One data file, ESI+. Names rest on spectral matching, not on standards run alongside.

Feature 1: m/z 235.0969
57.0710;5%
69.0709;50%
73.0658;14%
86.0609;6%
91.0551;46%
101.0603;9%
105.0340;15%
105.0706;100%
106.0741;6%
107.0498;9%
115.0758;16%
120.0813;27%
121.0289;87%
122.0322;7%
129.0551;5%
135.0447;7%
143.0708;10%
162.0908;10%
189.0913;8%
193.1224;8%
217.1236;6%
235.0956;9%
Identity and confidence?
Level 4: C13H14O4 | [M+H]+. tR 7.1 min.
Annotated peaks: 57.0710 C4H9+; 69.0709 C5H9+; 73.0658 C4H9O+; 91.0551 C7H7+; 101.0603 C5H9O2+; 105.0340 C7H5O+; 105.0706 C8H9+; 107.0498 C7H7O+; 115.0758 C6H11O2+; 121.0289 C7H5O2+; 129.0551 C6H9O3+; 135.0447 C8H7O2+; 189.0913 C12H13O2+; 235.0956 C13H15O4+ (precursor)

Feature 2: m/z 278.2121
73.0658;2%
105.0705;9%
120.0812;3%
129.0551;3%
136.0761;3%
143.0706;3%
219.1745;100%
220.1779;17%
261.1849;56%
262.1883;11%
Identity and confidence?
Tentative composition C17H28NO2+. Estimated probability 0.80. tR 7.1 min.
Annotated peaks: 105.0705 C8H9+; 219.1745 C15H23O+; 261.1849 C17H25O2+

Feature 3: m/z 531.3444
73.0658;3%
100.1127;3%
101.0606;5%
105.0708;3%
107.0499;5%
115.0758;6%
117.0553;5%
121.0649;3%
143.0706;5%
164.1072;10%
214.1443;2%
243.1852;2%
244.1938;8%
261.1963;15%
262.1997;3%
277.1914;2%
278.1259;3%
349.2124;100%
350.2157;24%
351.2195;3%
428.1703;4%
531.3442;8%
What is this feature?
No confident match or formula. tR 7.2 min.

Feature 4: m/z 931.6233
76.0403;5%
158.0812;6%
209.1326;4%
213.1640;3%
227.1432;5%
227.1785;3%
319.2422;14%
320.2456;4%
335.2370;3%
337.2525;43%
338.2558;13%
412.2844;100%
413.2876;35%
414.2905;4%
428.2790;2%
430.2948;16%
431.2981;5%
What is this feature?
The ion is C52H87N2O12+. Estimated probability 1.00. tR 7.2 min.
Annotated peaks: 76.0403 C2H6NO2+; 158.0812 C7H12NO3+; 209.1326 C16H17+; 227.1432 C16H19O+; 319.2422 C24H31+; 337.2525 C24H33O+; 412.2844 C26H38NO3+
Candidates for C26H43NO6 [2M+H]+, with the chance of each: glycocholic acid, CC(CCC(=O)NCC(=O)O)C1CCC2C3C(O)CC4CC(O)CCC4(C)C3CC(O)C12C: 30%; something else: 70%

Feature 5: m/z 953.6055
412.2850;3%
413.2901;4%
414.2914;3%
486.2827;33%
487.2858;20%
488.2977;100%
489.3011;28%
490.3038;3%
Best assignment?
The ion is C52H86N2NaO12+. Another ion of the same compound would help confirm this. Estimated probability 0.97. tR 7.2 min.

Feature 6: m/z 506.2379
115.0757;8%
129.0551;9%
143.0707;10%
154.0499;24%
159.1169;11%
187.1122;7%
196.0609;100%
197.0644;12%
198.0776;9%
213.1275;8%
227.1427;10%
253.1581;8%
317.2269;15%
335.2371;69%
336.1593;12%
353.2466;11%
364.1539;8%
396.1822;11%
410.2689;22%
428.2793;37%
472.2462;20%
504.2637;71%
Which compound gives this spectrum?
C26H36NO9+; most likely C26H35NO9 as [M+H]+. No structure assigned. Estimated probability 0.94. tR 7.2 min.
Annotated peaks: 115.0757 C6H11O2+; 129.0551 C6H9O3+; 154.0499 C7H8NO3+; 159.1169 C12H15+; 187.1122 C13H15O+; 196.0609 C9H10NO4+; 198.0776 C9H12NO4+; 213.1275 C15H17O+; 227.1427 C16H19O+; 253.1581 C18H21O+; 317.2269 C24H29+; 335.2371 C24H31O+; 336.1593 C18H24O6+•; 396.1822 C23H26NO5+

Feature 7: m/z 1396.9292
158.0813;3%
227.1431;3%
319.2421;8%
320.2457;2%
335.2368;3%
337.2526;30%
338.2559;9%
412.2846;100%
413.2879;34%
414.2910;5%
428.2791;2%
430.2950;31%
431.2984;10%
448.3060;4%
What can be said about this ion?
Unassigned. tR 7.2 min.

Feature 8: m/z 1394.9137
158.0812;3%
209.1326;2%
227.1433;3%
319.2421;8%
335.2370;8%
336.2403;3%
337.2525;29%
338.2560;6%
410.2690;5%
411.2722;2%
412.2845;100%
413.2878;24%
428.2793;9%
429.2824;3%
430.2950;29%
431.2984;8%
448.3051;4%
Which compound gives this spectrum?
No annotation. tR 7.3 min.

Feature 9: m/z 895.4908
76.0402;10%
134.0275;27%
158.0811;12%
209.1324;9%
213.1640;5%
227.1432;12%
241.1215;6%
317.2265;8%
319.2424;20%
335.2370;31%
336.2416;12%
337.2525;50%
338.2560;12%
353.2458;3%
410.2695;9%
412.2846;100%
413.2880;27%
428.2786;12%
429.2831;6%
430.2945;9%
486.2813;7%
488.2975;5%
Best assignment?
No confident match or formula. tR 7.3 min.

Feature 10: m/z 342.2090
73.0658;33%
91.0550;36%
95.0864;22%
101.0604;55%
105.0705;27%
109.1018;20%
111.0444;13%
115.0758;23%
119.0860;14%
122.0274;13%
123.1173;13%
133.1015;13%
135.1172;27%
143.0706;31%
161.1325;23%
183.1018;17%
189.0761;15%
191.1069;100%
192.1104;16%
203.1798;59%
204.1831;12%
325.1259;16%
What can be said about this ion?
Tentative composition C18H32NO3S+. Estimated probability 0.78. tR 7.3 min.
Annotated peaks: 73.0658 C4H9O+; 91.0550 C7H7+; 95.0864 C7H11+; 101.0604 C5H9O2+; 105.0705 C8H9+; 109.1018 C8H13+; 111.0444 C6H7O2+; 115.0758 C6H11O2+; 119.0860 C9H11+; 122.0274 C3H8NO2S+; 123.1173 C9H15+; 133.1015 C10H13+; 135.1172 C10H15+; 161.1325 C12H17+; 183.1018 C10H15O3+; 191.1069 C12H15O2+; 203.1798 C15H23+
Candidates for C18H31NO3S [M+H]+, with the chance of each: S-12-hydroxyfarnesyl-cysteine, CC(=CCCC(C)=CCCC(C)=CCSCC(N)C(=O)O)CO: 6%; CC(C)C1CCC(C)C2CCC(C=O)C(SCC(N)C(=O)O)C12 (in silico): 4%; something else: 90%

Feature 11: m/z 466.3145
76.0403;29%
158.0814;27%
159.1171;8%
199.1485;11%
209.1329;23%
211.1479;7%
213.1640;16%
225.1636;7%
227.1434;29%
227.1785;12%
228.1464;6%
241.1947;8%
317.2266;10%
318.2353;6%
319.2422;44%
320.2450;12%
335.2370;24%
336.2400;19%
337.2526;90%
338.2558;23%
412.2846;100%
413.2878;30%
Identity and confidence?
Level 3: C26H43NO6 | [M+H]+ | glycocholic acid or isomer | C12CC(O)C3(C)C(C(C)CCC(=O)NCC(=O)O)CCC3C1C(O)CC1CC(O)CCC12C. tR 7.3 min.
Annotated peaks: 76.0403 C2H6NO2+; 158.0814 C7H12NO3+; 159.1171 C12H15+; 199.1485 C15H19+; 209.1329 C16H17+; 211.1479 C16H19+; 213.1640 C16H21+; 225.1636 C17H21+; 227.1434 C16H19O+; 241.1947 C18H25+; 319.2422 C24H31+; 337.2526 C24H33O+; 412.2846 C26H38NO3+

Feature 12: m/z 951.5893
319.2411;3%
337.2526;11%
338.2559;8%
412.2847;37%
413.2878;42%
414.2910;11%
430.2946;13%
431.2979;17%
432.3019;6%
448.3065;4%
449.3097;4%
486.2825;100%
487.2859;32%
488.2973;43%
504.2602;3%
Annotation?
Unassigned. tR 7.3 min.

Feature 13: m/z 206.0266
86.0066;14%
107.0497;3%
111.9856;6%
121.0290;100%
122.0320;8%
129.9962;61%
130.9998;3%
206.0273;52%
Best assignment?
C10H8NO2S+; most likely C10H7NO2S as [M+H]+. No structure assigned. Estimated probability 0.97. tR 7.3 min.
Annotated peaks: 86.0066 C3H4NS+; 111.9856 C4H2NOS+; 121.0290 C7H5O2+; 129.9962 C4H4NO2S+; 206.0273 C10H8NO2S+ (precursor)
Candidates for C10H7NO2S [M+H]+, with the chance of each: (4-hydroxyphenyl)-(1,3-thiazol-2-yl)methanone, O=C(c1ccc(O)cc1)c1nccs1: 44%; (2-hydroxyphenyl)-(1,3-thiazol-2-yl)methanone, O=C(c1nccs1)c1ccccc1O: 32%; something else: 24%

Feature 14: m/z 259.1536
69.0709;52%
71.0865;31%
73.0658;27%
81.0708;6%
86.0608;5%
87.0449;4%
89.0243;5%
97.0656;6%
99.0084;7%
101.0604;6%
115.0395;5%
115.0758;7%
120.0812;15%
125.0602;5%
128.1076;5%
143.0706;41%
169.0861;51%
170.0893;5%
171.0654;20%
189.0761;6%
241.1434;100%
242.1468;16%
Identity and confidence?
Formula only (level 4): C13H22O5, [M+H]+. tR 7.3 min.
Annotated peaks: 69.0709 C5H9+; 71.0865 C5H11+; 73.0658 C4H9O+; 81.0708 C6H9+; 87.0449 C4H7O2+; 89.0243 C3H5O3+; 97.0656 C6H9O+; 99.0084 C4H3O3+; 101.0604 C5H9O2+; 115.0395 C5H7O3+; 115.0758 C6H11O2+; 125.0602 C7H9O2+; 169.0861 C9H13O3+; 171.0654 C8H11O4+; 189.0761 C8H13O5+; 241.1434 C13H21O4+

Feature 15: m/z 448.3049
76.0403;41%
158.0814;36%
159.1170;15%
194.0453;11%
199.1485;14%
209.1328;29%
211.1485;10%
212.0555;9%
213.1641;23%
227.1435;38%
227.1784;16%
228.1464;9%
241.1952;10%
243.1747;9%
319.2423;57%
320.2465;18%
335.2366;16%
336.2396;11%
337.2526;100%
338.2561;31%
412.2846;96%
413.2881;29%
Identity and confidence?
The ion is C26H42NO5+. Class: Steroids and steroid derivatives. Estimated probability 1.00. tR 7.3 min.
Annotated peaks: 76.0403 C2H6NO2+; 158.0814 C7H12NO3+; 159.1170 C12H15+; 194.0453 C9H8NO4+; 199.1485 C15H19+; 209.1328 C16H17+; 211.1485 C16H19+; 212.0555 C9H10NO5+; 213.1641 C16H21+; 227.1435 C16H19O+; 241.1952 C18H25+; 243.1747 C17H23O+; 319.2423 C24H31+; 335.2366 C24H31O+; 337.2526 C24H33O+; 412.2846 C26H38NO3+

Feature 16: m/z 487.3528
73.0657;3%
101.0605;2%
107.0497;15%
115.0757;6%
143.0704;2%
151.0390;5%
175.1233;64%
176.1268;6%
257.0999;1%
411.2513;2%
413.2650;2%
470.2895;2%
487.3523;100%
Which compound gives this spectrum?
No confident match or formula. tR 7.4 min.

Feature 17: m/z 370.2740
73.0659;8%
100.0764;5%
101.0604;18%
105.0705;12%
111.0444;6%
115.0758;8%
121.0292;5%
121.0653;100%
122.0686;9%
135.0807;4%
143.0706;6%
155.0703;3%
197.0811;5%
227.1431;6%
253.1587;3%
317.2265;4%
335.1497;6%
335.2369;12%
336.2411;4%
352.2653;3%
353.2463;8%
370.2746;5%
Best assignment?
The ion is C24H36NO2+. Estimated probability 0.96. tR 7.4 min.
Annotated peaks: 73.0659 C4H9O+; 100.0764 C5H10NO+; 101.0604 C5H9O2+; 105.0705 C8H9+; 111.0444 C6H7O2+; 115.0758 C6H11O2+; 121.0292 C7H5O2+; 121.0653 C8H9O+; 227.1431 C16H19O+; 335.2369 C24H31O+; 370.2746 C24H36NO2+ (precursor)

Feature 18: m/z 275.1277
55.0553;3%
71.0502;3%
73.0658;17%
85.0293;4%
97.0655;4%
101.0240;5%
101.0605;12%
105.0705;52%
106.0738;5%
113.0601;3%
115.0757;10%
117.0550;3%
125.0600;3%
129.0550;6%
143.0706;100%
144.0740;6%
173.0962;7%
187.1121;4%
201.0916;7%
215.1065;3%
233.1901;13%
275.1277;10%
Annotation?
The ion is C16H19O4+. Estimated probability 0.97. tR 7.4 min.
Annotated peaks: 73.0658 C4H9O+; 85.0293 C4H5O2+; 97.0655 C6H9O+; 101.0240 C4H5O3+; 101.0605 C5H9O2+; 105.0705 C8H9+; 115.0757 C6H11O2+; 129.0550 C6H9O3+; 173.0962 C12H13O+; 201.0916 C13H13O2+; 275.1277 C16H19O4+ (precursor)

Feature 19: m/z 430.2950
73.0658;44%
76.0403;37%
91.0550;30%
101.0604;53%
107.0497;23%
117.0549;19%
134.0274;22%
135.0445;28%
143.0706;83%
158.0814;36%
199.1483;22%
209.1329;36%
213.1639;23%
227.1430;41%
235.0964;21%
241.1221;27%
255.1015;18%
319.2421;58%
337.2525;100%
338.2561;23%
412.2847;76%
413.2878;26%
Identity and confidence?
The ion is C26H40NO4+. Estimated probability 1.00. tR 7.4 min.
Annotated peaks: 73.0658 C4H9O+; 76.0403 C2H6NO2+; 91.0550 C7H7+; 101.0604 C5H9O2+; 107.0497 C7H7O+; 117.0549 C5H9O3+; 135.0445 C8H7O2+; 158.0814 C7H12NO3+; 199.1483 C15H19+; 209.1329 C16H17+; 213.1639 C16H21+; 227.1430 C16H19O+; 235.0964 C13H15O4+; 241.1221 C16H17O2+; 319.2421 C24H31+; 337.2525 C24H33O+; 412.2847 C26H38NO3+

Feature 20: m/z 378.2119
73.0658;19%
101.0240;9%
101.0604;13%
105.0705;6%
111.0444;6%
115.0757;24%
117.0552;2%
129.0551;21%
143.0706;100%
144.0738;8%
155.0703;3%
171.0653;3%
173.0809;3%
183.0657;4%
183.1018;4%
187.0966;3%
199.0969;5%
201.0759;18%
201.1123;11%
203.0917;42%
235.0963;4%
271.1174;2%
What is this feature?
C17H32NO8+; most likely C17H28O8 as [M+NH4]+. No structure assigned. Estimated probability 0.97. tR 7.4 min.
Annotated peaks: 73.0658 C4H9O+; 101.0240 C4H5O3+; 101.0604 C5H9O2+; 105.0705 C8H9+; 111.0444 C6H7O2+; 115.0757 C6H11O2+; 129.0551 C6H9O3+; 183.0657 C9H11O4+; 199.0969 C10H15O4+; 201.0759 C9H13O5+; 201.1123 C10H17O4+; 203.0917 C9H15O5+

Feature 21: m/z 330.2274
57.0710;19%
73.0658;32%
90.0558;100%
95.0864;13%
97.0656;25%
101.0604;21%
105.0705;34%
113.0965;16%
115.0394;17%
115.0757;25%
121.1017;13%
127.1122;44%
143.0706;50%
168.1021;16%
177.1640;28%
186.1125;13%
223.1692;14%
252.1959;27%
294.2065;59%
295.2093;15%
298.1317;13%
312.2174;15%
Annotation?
C17H32NO5+; most likely C17H31NO5 as [M+H]+. No structure assigned. Estimated probability 0.98. tR 7.4 min.
Annotated peaks: 57.0710 C4H9+; 73.0658 C4H9O+; 90.0558 C3H8NO2+; 95.0864 C7H11+; 97.0656 C6H9O+; 101.0604 C5H9O2+; 105.0705 C8H9+; 113.0965 C7H13O+; 115.0394 C5H7O3+; 115.0757 C6H11O2+; 121.1017 C9H13+; 127.1122 C8H15O+; 168.1021 C9H14NO2+; 177.1640 C13H21+; 186.1125 C9H16NO3+; 223.1692 C14H23O2+; 252.1959 C15H26NO2+; 294.2065 C17H28NO3+; 312.2174 C17H30NO4+

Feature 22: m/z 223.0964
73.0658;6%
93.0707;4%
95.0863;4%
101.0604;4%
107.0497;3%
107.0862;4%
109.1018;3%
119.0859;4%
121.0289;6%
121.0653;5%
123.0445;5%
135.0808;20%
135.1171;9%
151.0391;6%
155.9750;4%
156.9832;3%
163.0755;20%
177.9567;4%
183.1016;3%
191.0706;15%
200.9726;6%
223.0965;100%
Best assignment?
The ion is C12H15O4+. Estimated probability 1.00. tR 7.5 min.
Annotated peaks: 73.0658 C4H9O+; 93.0707 C7H9+; 95.0863 C7H11+; 101.0604 C5H9O2+; 107.0497 C7H7O+; 107.0862 C8H11+; 109.1018 C8H13+; 119.0859 C9H11+; 121.0289 C7H5O2+; 121.0653 C8H9O+; 123.0445 C7H7O2+; 135.0808 C9H11O+; 135.1171 C10H15+; 151.0391 C8H7O3+; 163.0755 C10H11O2+; 191.0706 C11H11O3+; 223.0965 C12H15O4+ (precursor)

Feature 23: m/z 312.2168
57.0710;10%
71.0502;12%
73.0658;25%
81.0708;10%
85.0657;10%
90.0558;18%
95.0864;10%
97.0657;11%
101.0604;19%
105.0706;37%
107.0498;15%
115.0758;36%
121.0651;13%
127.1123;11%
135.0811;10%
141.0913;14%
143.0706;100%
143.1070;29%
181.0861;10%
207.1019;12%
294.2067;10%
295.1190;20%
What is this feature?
The ion is C17H30NO4+. Estimated probability 0.99. tR 7.5 min.
Annotated peaks: 57.0710 C4H9+; 71.0502 C4H7O+; 73.0658 C4H9O+; 81.0708 C6H9+; 85.0657 C5H9O+; 90.0558 C3H8NO2+; 95.0864 C7H11+; 97.0657 C6H9O+; 101.0604 C5H9O2+; 105.0706 C8H9+; 107.0498 C7H7O+; 115.0758 C6H11O2+; 121.0651 C8H9O+; 127.1123 C8H15O+; 135.0811 C9H11O+; 141.0913 C8H13O2+; 143.1070 C8H15O2+; 181.0861 C10H13O3+; 294.2067 C17H28NO3+

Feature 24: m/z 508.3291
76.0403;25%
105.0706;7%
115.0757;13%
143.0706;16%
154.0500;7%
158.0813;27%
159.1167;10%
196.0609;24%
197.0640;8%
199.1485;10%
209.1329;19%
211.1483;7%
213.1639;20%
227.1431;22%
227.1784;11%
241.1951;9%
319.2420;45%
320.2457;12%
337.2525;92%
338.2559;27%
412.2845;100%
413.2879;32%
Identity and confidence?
C28H46NO7+; most likely C28H45NO7 as [M+H]+. No structure assigned. Estimated probability 0.91. tR 7.5 min.
Annotated peaks: 76.0403 C2H6NO2+; 105.0706 C8H9+; 115.0757 C6H11O2+; 154.0500 C7H8NO3+; 158.0813 C7H12NO3+; 159.1167 C12H15+; 196.0609 C9H10NO4+; 199.1485 C15H19+; 209.1329 C16H17+; 211.1483 C16H19+; 213.1639 C16H21+; 227.1431 C16H19O+; 241.1951 C18H25+; 412.2845 C26H38NO3+

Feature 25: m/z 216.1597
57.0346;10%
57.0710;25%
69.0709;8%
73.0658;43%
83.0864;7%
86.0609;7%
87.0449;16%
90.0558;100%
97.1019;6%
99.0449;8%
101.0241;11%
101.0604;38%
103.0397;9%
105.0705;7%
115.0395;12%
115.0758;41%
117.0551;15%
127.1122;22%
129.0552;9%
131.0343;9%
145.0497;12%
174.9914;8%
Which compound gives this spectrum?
C11H22NO3+; most likely C11H21NO3 as [M+H]+. No structure assigned. Class: Carboxylic acids and derivatives. Estimated probability 0.97. tR 7.8 min.
Annotated peaks: 57.0346 C3H5O+; 57.0710 C4H9+; 69.0709 C5H9+; 73.0658 C4H9O+; 83.0864 C6H11+; 86.0609 C4H8NO+; 87.0449 C4H7O2+; 90.0558 C3H8NO2+; 97.1019 C7H13+; 99.0449 C5H7O2+; 101.0241 C4H5O3+; 101.0604 C5H9O2+; 103.0397 C4H7O3+; 105.0705 C8H9+; 115.0395 C5H7O3+; 115.0758 C6H11O2+; 117.0551 C5H9O3+; 127.1122 C8H15O+; 129.0552 C6H9O3+

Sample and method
Organism: Fusarium fujikuroi
Acquired on: Q Exactive
Sample metadata: treatment: conditioned medium of R. solanacearum ΔrmyA mutant (no ralsolamycin); medium: high-nitrogen ICI medium (60 mM NH4NO3); material: culture extract
Study: Fusarium
